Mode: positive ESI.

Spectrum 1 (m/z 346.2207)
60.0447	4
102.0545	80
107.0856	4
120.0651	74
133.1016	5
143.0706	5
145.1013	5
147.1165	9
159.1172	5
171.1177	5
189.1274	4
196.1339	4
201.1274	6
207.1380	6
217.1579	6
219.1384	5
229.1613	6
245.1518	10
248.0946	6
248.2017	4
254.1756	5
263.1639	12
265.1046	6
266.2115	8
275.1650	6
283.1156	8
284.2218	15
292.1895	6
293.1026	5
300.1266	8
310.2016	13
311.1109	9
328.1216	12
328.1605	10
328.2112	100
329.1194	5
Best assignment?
No annotation. Eluted at 292 s.

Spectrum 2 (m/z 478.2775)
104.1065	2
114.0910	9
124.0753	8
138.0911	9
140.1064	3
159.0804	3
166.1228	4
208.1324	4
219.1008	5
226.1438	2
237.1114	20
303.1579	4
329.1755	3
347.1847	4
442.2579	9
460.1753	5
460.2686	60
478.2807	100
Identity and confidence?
Ion formula C26H40NO7+; adduct and structure open. Estimated probability 0.99. Eluted at 294 s.
Annotated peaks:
  478.2807 C26H40NO7+ (precursor)
  460.2686 C26H38NO6+ loss of H2O
  442.2579 C26H36NO5+ loss of 2 H2O
  347.1847 C20H27O5+ loss of C6H13NO2
  303.1579 C18H23O4+ loss of C8H17NO3
  237.1114 C13H17O4+
  226.1438 C12H20NO3+
  219.1008 C13H15O3+
  208.1324 C12H18NO2+
  166.1228 C10H16NO+
  159.0804 C11H11O+
  140.1064 C8H14NO+
  138.0911 C8H12NO+
  124.0753 C7H10NO+
  114.0910 C6H12NO+
  104.1065 C5H14NO+

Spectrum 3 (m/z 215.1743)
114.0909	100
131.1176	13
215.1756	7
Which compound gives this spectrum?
Likely formula C11H22N2O2 ([M+H]+, ion C11H23N2O2+). Estimated probability 0.99. Eluted at 295 s.
Chance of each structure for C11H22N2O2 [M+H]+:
  6-(pentanoylamino)hexanamide, CCCCC(=O)NCCCCCC(N)=O, p=43%
  something else, p=57%
Annotated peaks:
  215.1756 C11H23N2O2+ (precursor)
  131.1176 C6H15N2O+ loss of C5H8O
  114.0909 C6H12NO+ loss of C5H11NO

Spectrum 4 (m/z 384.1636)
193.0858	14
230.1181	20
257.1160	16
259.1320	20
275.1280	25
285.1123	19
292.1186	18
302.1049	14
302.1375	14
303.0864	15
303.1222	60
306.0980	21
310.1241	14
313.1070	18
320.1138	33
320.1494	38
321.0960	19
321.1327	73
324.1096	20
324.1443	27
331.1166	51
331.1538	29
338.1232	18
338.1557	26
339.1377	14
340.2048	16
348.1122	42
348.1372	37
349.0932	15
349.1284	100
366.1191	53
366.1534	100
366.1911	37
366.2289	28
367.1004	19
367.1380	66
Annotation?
Ion formula C18H26NO8+; adduct and structure open. Estimated probability 0.98. Eluted at 301 s.
Annotated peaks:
  367.1380 C18H23O8+ loss of NH3
  366.1534 C18H24NO7+ loss of H2O
  349.1284 C18H21O7+ loss of H2O + NH3
  338.1232 C16H20NO7+ loss of C2H6O
  331.1166 C18H19O6+ loss of 2 H2O + NH3
  324.1443 C16H22NO6+ loss of C2H4O2
  321.1327 C17H21O6+ loss of CH5NO2
  321.0960 C16H17O7+ loss of C2H9NO
  320.1494 C17H22NO5+ loss of CH2O2 + H2O
  313.1070 C18H17O5+ loss of H9NO3
  303.1222 C17H19O5+ loss of CH7NO3
  303.0864 C16H15O6+ loss of C2H11NO2
  302.1375 C17H20NO4+ loss of CH6O4
  285.1123 C17H17O4+ loss of CH9NO4
  259.1320 C16H19O3+ loss of C2H7NO5
  257.1160 C16H17O3+ loss of C2H9NO5
  193.0858 C11H13O3+ loss of C7H13NO5

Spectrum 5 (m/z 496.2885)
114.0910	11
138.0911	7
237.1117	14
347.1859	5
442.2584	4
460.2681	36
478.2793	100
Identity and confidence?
Ion formula C26H42NO8+; adduct and structure open. Estimated probability 1.00. Eluted at 302 s.
Annotated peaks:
  478.2793 C26H40NO7+ loss of H2O
  460.2681 C26H38NO6+ loss of 2 H2O
  442.2584 C26H36NO5+ loss of 3 H2O
  237.1117 C13H17O4+
  138.0911 C8H12NO+
  114.0910 C6H12NO+

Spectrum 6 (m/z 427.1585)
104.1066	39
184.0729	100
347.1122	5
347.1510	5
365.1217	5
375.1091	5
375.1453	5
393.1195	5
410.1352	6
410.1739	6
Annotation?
No confident match or formula. Eluted at 306 s.

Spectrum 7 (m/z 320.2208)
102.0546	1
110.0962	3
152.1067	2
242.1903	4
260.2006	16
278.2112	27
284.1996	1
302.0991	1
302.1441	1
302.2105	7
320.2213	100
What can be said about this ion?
Ion formula C19H30NO3+; adduct and structure open. Estimated probability 1.00. Eluted at 308 s.
Annotated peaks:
  320.2213 C19H30NO3+ (precursor)
  302.2105 C19H28NO2+ loss of H2O
  284.1996 C19H26NO+ loss of 2 H2O
  278.2112 C17H28NO2+ loss of C2H2O
  260.2006 C17H26NO+ loss of C2H4O2
  242.1903 C17H24N+ loss of C2H6O3
  152.1067 C9H14NO+ loss of C10H16O2
  110.0962 C7H12N+
  102.0546 C4H8NO2+

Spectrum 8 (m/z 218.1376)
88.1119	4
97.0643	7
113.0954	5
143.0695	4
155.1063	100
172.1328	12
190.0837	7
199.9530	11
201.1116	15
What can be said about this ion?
Ion formula C10H20NO4+; adduct and structure open. Estimated probability 0.99. Eluted at 320 s.
Annotated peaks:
  201.1116 C10H17O4+ loss of NH3
  172.1328 C9H18NO2+ loss of CH2O2
  155.1063 C9H15O2+ loss of CH5NO2
  143.0695 C7H11O3+ loss of C3H9NO
  113.0954 C7H13O+ loss of C3H7NO3
  97.0643 C6H9O+ loss of C4H11NO3
  88.1119 C5H14N+ loss of C5H6O4

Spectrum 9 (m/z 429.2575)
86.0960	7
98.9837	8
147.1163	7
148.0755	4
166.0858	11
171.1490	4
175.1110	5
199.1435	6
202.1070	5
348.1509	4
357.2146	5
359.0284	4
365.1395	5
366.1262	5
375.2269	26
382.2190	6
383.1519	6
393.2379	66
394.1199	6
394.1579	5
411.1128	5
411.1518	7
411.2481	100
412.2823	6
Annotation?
Likely formula C21H36N2O7 ([M+H]+, ion C21H37N2O7+). Estimated probability 0.83. Eluted at 322 s.
Annotated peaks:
  411.2481 C21H35N2O6+ loss of H2O
  393.2379 C21H33N2O5+ loss of 2 H2O
  375.2269 C21H31N2O4+ loss of 3 H2O
  202.1070 C9H16NO4+
  199.1435 C10H19N2O2+
  175.1110 C12H15O+
  171.1490 C9H19N2O+
  166.0858 C9H12NO2+
  148.0755 C9H10NO+
  147.1163 C11H15+
  86.0960 C5H12N+

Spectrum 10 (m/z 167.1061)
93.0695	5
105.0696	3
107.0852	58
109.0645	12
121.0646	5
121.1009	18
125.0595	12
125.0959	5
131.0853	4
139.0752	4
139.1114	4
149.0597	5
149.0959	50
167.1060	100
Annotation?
Ion formula C10H15O2+; adduct and structure open. Estimated probability 1.00. Eluted at 330 s.
Annotated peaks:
  167.1060 C10H15O2+ (precursor)
  149.0959 C10H13O+ loss of H2O
  139.1114 C9H15O+ loss of CO
  139.0752 C8H11O2+ loss of C2H4
  131.0853 C10H11+ loss of 2 H2O
  125.0959 C8H13O+ loss of C2H2O
  125.0595 C7H9O2+ loss of C3H6
  121.1009 C9H13+ loss of CH2O2
  121.0646 C8H9O+ loss of C2H6O
  109.0645 C7H9O+ loss of C3H6O
  107.0852 C8H11+ loss of C2H4O2
  105.0696 C8H9+ loss of C2H6O2
  93.0695 C7H9+ loss of C3H6O2

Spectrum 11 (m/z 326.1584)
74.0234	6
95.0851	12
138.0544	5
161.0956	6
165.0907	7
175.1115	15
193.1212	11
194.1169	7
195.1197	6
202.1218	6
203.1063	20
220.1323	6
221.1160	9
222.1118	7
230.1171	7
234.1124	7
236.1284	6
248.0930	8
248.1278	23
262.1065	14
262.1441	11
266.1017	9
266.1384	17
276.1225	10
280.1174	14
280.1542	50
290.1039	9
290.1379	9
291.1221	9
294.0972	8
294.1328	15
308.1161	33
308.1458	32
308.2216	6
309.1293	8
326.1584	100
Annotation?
Likely formula C16H23NO6 ([M+H]+, ion C16H24NO6+). Estimated probability 0.91. Eluted at 332 s.
Annotated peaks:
  326.1584 C16H24NO6+ (precursor)
  294.1328 C15H20NO5+ loss of CH4O
  291.1221 C16H19O5+ loss of H2O + NH3
  290.1379 C16H20NO4+ loss of 2 H2O
  280.1542 C15H22NO4+ loss of CH2O2
  280.1174 C14H18NO5+ loss of C2H6O
  276.1225 C15H18NO4+ loss of CH6O2
  266.1384 C14H20NO4+ loss of C2H4O2
  266.1017 C13H16NO5+ loss of C3H8O
  262.1065 C14H16NO4+ loss of C2H8O2
  248.1278 C14H18NO3+ loss of C2H6O3
  234.1124 C13H16NO3+ loss of C3H8O3
  230.1171 C14H16NO2+ loss of C2H8O4
  222.1118 C12H16NO3+ loss of C4H8O3
  221.1160 C13H17O3+ loss of C3H7NO3
  220.1323 C13H18NO2+ loss of C3H6O4
  203.1063 C13H15O2+ loss of C3H9NO4
  202.1218 C13H16NO+ loss of C3H8O5
  194.1169 C11H16NO2+ loss of C5H8O4
  193.1212 C12H17O2+ loss of C4H7NO4
  175.1115 C12H15O+ loss of C4H9NO5
  165.0907 C10H13O2+ loss of C6H11NO4
  161.0956 C11H13O+ loss of C5H11NO5
  138.0544 C7H8NO2+ loss of C9H16O4
  95.0851 C7H11+
  74.0234 C2H4NO2+

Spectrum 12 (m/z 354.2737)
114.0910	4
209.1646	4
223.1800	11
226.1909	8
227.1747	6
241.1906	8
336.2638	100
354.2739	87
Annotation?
Likely formula C19H35N3O3 ([M+H]+, ion C19H36N3O3+). Estimated probability 0.76. Eluted at 336 s.
Annotated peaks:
  354.2739 C19H36N3O3+ (precursor)
  336.2638 C19H34N3O2+ loss of H2O
  241.1906 C13H25N2O2+ loss of C6H11NO
  227.1747 C12H23N2O2+ loss of C7H13NO
  226.1909 C12H24N3O+ loss of C7H12O2
  223.1800 C13H23N2O+ loss of C6H13NO2
  209.1646 C12H21N2O+ loss of C7H15NO2
  114.0910 C6H12NO+

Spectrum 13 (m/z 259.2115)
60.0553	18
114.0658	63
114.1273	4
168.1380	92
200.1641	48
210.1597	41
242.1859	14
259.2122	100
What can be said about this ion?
Likely formula C12H26N4O2 ([M+H]+, ion C12H27N4O2+). Likely class: Carboxylic acids and derivatives. Estimated probability 0.80. Eluted at 337 s.
Annotated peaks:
  259.2122 C12H27N4O2+ (precursor)
  242.1859 C12H24N3O2+ loss of NH3
  210.1597 C11H20N3O+ loss of CH7NO
  200.1641 C11H22NO2+ loss of CH5N3
  168.1380 C10H18NO+ loss of C2H9N3O
  114.1273 C7H16N+ loss of C5H11N3O2
  114.0658 C4H8N3O+ loss of C8H19NO

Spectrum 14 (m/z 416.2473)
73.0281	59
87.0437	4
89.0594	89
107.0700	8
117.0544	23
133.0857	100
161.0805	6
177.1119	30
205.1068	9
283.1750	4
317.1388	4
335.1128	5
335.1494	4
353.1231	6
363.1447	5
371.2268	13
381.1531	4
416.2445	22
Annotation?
Likely formula C17H34O10 ([M+NH4]+, ion C17H38NO10+). Estimated probability 0.95. Eluted at 345 s.
Chance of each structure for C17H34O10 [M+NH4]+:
  O=C(O)CCOCCOCCOCCOCCOCCOCCOCCO, p=7%
  O=COCCOCCOCCOCCOCCOCCOCCOCCO (in silico), p=6%
  something else, p=87%
Annotated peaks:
  416.2445 C17H38NO10+ (precursor)
  371.2268 C16H35O9+ loss of CH3NO
  283.1750 C12H27O7+ loss of C5H11NO3
  205.1068 C9H17O5+
  177.1119 C8H17O4+
  161.0805 C7H13O4+
  133.0857 C6H13O3+
  117.0544 C5H9O3+
  107.0700 C4H11O3+
  89.0594 C4H9O2+
  87.0437 C4H7O2+
  73.0281 C3H5O2+

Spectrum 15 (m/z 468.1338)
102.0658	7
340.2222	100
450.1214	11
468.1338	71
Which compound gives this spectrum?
No annotation. Eluted at 346 s.

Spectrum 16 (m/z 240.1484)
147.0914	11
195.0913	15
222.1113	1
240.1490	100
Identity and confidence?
Likely formula C15H17N3 ([M+H]+, ion C15H18N3+). Estimated probability 0.96. Eluted at 347 s.
Chance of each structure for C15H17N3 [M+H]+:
  1,1-dimethyl-2,3-diphenylguanidine, CN(C)C(=Nc1ccccc1)Nc1ccccc1, p=43%
  something else, p=57%
Annotated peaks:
  240.1490 C15H18N3+ (precursor)
  195.0913 C13H11N2+ loss of C2H7N
  147.0914 C9H11N2+ loss of C6H7N

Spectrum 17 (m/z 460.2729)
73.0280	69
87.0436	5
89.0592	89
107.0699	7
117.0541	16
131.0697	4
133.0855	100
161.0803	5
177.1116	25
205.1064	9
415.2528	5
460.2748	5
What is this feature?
Likely formula C19H38O11 ([M+NH4]+, ion C19H42NO11+). Estimated probability 0.95. Eluted at 375 s.
Chance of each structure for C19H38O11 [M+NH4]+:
  O=COCCOCCOCCOCCOCCOCCOCCOCCOCCO (in silico), p=21%
  something else, p=79%
Annotated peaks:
  460.2748 C19H42NO11+ (precursor)
  415.2528 C18H39O10+ loss of CH3NO
  205.1064 C9H17O5+
  177.1116 C8H17O4+
  161.0803 C7H13O4+
  133.0855 C6H13O3+
  131.0697 C6H11O3+
  117.0541 C5H9O3+
  107.0699 C4H11O3+
  89.0592 C4H9O2+
  87.0436 C4H7O2+
  73.0280 C3H5O2+

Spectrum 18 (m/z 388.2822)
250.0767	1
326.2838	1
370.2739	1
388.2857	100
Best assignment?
Ion formula C24H38NO3+; adduct and structure open. Estimated probability 0.91. Eluted at 377 s.
Chance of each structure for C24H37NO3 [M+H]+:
  COc1c(CCCCCCCCCCCC(C)(C)O)[nH]c2ccccc2c1=O, p=14%
  COC(=O)CCC12C3C4CCC1(C)CC1(O)CCC5(CCCC52)C1N3CC4C, p=4%
  something else, p=82%
Annotated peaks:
  388.2857 C24H38NO3+ (precursor)
  370.2739 C24H36NO2+ loss of H2O
  326.2838 C23H36N+ loss of CH2O3

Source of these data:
Source given for the study: environmental samples
MS platform: LTQ Orbitrap Elite
This injection: extract: solid phase extraction, PPL 200 mg; material: bulk seawater dissolved organic matter
Dataset: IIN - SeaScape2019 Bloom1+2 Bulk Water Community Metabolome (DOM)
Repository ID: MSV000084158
